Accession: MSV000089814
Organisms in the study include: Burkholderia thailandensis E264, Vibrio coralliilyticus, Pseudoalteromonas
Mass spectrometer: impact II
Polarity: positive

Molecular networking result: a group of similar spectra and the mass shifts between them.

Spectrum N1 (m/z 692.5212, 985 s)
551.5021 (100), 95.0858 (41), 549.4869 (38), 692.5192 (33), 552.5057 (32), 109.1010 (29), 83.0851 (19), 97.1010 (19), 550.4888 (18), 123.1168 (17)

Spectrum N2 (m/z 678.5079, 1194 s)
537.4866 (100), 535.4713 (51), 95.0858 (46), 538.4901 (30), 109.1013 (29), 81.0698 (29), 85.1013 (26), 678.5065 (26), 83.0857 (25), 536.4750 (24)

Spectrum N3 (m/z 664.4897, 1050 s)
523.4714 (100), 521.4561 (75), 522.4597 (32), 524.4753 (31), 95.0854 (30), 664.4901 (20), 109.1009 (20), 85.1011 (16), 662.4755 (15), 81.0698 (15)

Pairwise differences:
N2 vs N3: delta m/z 14.0182, +CH2
N1 vs N3: delta m/z 28.0315, +C2H4

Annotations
N3: Assigned ions: 523.4714 C33H63O4+, 521.4561 C33H61O4+, 95.0854 C7H11+. PE 30:0, C35H70NO8P, [M+H]+; phosphatidylethanolamine by its class-specific fragments.
N2: PE 31:0, C36H72NO8P, [M+H]+; phosphatidylethanolamine by its class-specific fragments.
N1: Lipid: PE 32:0 (C37H74NO8P, [M+H]+). Only the total of carbons and double bonds is known.
